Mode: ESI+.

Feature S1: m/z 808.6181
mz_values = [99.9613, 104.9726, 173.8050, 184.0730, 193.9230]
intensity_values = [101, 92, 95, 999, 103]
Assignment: Level 4: C47H87NO7P+.
Peak assignments: 184.0730 C5H15NO4P+ | 104.9726 C2H2O3P+

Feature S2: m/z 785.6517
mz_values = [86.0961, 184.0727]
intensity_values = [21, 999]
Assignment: SM 40:2;O2, C45H89N2O6P, [M+H]+; sphingomyelin by its class-specific fragments.
Peak assignments: 184.0727 C5H15NO4P+

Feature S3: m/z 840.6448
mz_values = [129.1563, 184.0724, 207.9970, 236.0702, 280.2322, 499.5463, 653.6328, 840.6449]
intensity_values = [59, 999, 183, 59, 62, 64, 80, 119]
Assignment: [M+H]+ of PC 40:3, C48H90NO8P (rule-based lipid annotation).
Peak assignments: 840.6449 C48H91NO8P+ precursor | 236.0702 C15H10NO2+ | 184.0724 C5H15NO4P+

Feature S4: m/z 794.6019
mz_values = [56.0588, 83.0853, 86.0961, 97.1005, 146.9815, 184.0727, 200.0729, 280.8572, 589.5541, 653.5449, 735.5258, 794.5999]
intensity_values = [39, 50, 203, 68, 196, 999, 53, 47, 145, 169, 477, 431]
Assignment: Composition C44H86NNaO7P+; not identified further. Class: Glycerophospholipids.
Peak assignments: 794.5999 C44H86NNaO7P+ precursor | 735.5258 C41H77NaO7P+ loss of C3H9N | 589.5541 C39H73O3+ | 146.9815 C2H5NaO4P+ | 97.1005 C7H13+ | 86.0961 C5H12N+ | 83.0853 C6H11+

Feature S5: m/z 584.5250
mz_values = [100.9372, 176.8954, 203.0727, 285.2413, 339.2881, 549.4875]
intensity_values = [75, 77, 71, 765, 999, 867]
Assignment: DG 14:0_18:1, C35H66O5, [M+NH4]+; diacylglycerol by its class-specific fragments.
Peak assignments: 549.4875 C35H65O4+ loss of H2O + NH3 | 339.2881 C21H39O3+ | 285.2413 C17H33O3+

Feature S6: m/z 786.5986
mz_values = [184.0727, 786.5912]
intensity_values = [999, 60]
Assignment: Fragments are those of a phosphatidylcholine. Mass fits PC 36:2, C44H84NO8P, as [M+H]+.
Peak assignments: 786.5912 C44H85NO8P+ precursor | 184.0727 C5H15NO4P+

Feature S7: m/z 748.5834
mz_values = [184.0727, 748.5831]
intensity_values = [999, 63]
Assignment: C41H83NO8P+; most likely C41H82NO8P as [M+H]+. No structure assigned. Class: Glycerophospholipids.
Peak assignments: 748.5831 C41H83NO8P+ precursor | 184.0727 C5H15NO4P+

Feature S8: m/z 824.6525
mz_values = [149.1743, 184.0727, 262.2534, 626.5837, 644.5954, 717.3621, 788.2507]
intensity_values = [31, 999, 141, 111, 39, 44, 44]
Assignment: ether phosphatidylcholine; PC O-40:4; C48H90NO7P; [M+H]+.
Peak assignments: 626.5837 C42H76NO2+ | 184.0727 C5H15NO4P+

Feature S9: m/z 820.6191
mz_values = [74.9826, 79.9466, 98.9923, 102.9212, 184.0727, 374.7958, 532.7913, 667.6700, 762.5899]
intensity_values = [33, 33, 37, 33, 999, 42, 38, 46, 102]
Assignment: ether phosphatidylcholine; PC O-40:6; C48H86NO7P; [M+H]+. Only the total of carbons and double bonds is known.
Peak assignments: 762.5899 C46H83O6P+• | 667.6700 C47H87O+ | 184.0727 C5H15NO4P+

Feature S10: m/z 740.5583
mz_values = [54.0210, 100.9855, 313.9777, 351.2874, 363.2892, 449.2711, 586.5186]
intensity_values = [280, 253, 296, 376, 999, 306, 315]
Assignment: Composition C42H79NO7P+; not identified further. Class: Glycerophospholipids.
Peak assignments: 586.5186 C38H68NO3+ | 363.2892 C23H39O3+ | 351.2874 C22H39O3+

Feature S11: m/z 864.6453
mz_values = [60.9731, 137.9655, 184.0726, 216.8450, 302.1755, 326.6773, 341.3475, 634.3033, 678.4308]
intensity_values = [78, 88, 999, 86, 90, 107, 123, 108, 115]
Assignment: Fragments are those of a phosphatidylcholine. Mass fits PC 42:5, C50H90NO8P, as [M+H]+.
Peak assignments: 184.0726 C5H15NO4P+

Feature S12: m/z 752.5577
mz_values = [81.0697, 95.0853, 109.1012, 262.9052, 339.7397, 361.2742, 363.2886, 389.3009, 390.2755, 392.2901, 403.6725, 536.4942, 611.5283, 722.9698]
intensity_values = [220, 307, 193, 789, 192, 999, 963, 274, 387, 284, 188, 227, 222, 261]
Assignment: C43H79NO7P+; most likely C43H78NO7P as [M+H]+. No structure assigned. Class: Glycerophospholipids.
Peak assignments: 392.2901 C20H43NO4P+ | 390.2755 C20H41NO4P+ | 363.2886 C23H39O3+ | 361.2742 C26H35N+• | 109.1012 C8H13+ | 95.0853 C7H11+ | 81.0697 C6H9+

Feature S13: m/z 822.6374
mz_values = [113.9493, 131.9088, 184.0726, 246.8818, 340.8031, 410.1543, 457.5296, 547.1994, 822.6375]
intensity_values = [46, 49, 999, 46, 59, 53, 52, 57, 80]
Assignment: Lipid: PC O-40:5 (C48H88NO7P, [M+H]+).
Peak assignments: 822.6375 C48H89NO7P+ precursor | 184.0726 C5H15NO4P+

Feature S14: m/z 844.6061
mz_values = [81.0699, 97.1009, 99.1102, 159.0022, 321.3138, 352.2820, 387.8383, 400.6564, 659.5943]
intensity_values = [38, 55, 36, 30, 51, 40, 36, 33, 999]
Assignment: Lipid: PS 40:2 (C46H86NO10P, [M+H]+).
Peak assignments: 659.5943 C43H79O4+ | 352.2820 C21H38NO3+ | 321.3138 C22H41O+ | 97.1009 C7H13+

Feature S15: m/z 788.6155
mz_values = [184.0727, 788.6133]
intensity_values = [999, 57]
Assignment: C44H87NO8P+; most likely C44H86NO8P as [M+H]+. No structure assigned. Class: Glycerophospholipids.
Peak assignments: 788.6133 C44H87NO8P+ precursor | 184.0727 C5H15NO4P+

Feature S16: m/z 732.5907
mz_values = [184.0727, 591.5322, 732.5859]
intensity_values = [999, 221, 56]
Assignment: ether phosphatidylcholine; PC O-33:1; C41H82NO7P; [M+H]+.
Peak assignments: 732.5859 C41H83NO7P+ precursor | 591.5322 C38H71O4+ | 184.0727 C5H15NO4P+

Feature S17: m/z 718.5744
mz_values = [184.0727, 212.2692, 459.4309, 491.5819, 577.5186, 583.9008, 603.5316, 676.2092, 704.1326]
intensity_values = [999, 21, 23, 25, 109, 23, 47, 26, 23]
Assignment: ether phosphatidylcholine; PC O-32:1; C40H80NO7P; [M+H]+.
Peak assignments: 603.5316 C39H71O4+ | 577.5186 C37H69O4+ | 184.0727 C5H15NO4P+

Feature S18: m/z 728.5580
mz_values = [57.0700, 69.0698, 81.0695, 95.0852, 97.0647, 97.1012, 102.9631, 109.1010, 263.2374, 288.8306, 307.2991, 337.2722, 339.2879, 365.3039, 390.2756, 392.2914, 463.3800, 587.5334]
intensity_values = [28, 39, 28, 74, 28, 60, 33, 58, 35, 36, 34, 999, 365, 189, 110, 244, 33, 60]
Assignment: C41H79NO7P+; most likely C41H78NO7P as [M+H]+. No structure assigned. Class: Glycerophospholipids.
Peak assignments: 392.2914 C20H43NO4P+ | 390.2756 C20H41NO4P+ | 365.3039 C23H41O3+ | 339.2879 C21H39O3+ | 337.2722 C21H37O3+ | 109.1010 C8H13+ | 97.1012 C7H13+ | 95.0852 C7H11+

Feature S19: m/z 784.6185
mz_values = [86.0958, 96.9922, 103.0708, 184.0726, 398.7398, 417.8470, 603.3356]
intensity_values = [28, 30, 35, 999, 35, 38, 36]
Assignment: Formula only (level 4): ion C45H87NO7P+; adduct uncertain.
Peak assignments: 184.0726 C5H15NO4P+

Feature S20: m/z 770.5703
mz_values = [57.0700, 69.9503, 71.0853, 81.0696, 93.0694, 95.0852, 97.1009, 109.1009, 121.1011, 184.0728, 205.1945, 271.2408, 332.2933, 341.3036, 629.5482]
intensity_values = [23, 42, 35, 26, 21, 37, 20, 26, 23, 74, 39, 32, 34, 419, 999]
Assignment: Composition C43H81NO8P+; not identified further. Class: Glycerophospholipids.
Peak assignments: 629.5482 C41H73O4+ | 341.3036 C21H41O3+ | 184.0728 C5H15NO4P+

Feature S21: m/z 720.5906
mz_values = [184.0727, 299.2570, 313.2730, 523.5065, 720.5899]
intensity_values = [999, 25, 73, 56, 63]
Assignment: Level 3: PC O-32:0 | C40H82NO7P | [M+H]+.
Peak assignments: 720.5899 C40H83NO7P+ precursor | 523.5065 C34H67O3+ | 313.2730 C19H37O3+ | 184.0727 C5H15NO4P+

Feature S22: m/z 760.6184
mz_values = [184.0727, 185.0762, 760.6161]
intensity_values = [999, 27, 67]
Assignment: [M+H]+ of PC O-35:1, C43H86NO7P.
Peak assignments: 760.6161 C43H87NO7P+ precursor | 184.0727 C5H15NO4P+

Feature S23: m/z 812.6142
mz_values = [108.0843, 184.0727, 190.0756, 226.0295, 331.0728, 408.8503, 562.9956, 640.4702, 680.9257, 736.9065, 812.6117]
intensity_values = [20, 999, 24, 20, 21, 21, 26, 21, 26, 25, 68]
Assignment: Fragments are those of a phosphatidylcholine. Mass fits PC 38:3, C46H86NO8P, as [M+H]+.
Peak assignments: 812.6117 C46H87NO8P+ precursor | 184.0727 C5H15NO4P+

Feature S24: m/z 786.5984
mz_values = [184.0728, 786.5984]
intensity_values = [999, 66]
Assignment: Composition C44H85NO8P+; not identified further. Class: Glycerophospholipids.
Peak assignments: 786.5984 C44H85NO8P+ precursor | 184.0728 C5H15NO4P+

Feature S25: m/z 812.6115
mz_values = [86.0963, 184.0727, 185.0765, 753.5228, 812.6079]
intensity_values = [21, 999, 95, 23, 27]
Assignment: [M+H]+ of PC 38:3, C46H86NO8P.
Peak assignments: 812.6079 C46H87NO8P+ precursor | 184.0727 C5H15NO4P+

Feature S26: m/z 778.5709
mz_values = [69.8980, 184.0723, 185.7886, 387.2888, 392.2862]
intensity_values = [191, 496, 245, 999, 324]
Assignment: Composition C45H81NO7P+; not identified further. Class: Glycerophospholipids.
Peak assignments: 387.2888 C25H39O3+ | 184.0723 C5H15NO4P+

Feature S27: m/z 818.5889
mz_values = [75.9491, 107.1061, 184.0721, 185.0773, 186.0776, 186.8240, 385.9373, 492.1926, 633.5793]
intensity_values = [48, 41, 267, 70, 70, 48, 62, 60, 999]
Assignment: [M+H]+ of PS 38:1, C44H84NO10P (rule-based lipid annotation). Sum composition; the individual chains are not resolved.
Peak assignments: 633.5793 C41H77O4+

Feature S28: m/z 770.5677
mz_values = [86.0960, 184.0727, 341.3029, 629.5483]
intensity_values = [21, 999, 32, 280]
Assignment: Composition C43H81NO8P+; not identified further. Class: Glycerophospholipids.
Peak assignments: 629.5483 C41H73O4+ | 184.0727 C5H15NO4P+

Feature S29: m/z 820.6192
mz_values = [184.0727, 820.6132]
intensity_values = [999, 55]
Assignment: Lipid: PC O-40:6 (C48H86NO7P, [M+H]+).
Peak assignments: 820.6132 C48H87NO7P+ precursor | 184.0727 C5H15NO4P+

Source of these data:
Species: Homo sapiens
MS platform: Thermo Q Exactive Orbitrap
Study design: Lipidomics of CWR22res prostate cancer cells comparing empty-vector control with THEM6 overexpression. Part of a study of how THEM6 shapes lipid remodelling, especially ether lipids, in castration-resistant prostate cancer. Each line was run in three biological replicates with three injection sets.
Preparation in this study: Monophasic extraction of cell plates with butanol-methanol 1:1; reversed-phase Acquity CSH C18 (100 x 2.1 mm, 1.7 um) on Q Exactive Orbitrap, positive mode.
Sample: genotype: empty vector control; extract: butanol-methanol 1:1; strain: CWR22res; material: prostate cancer cells
Project: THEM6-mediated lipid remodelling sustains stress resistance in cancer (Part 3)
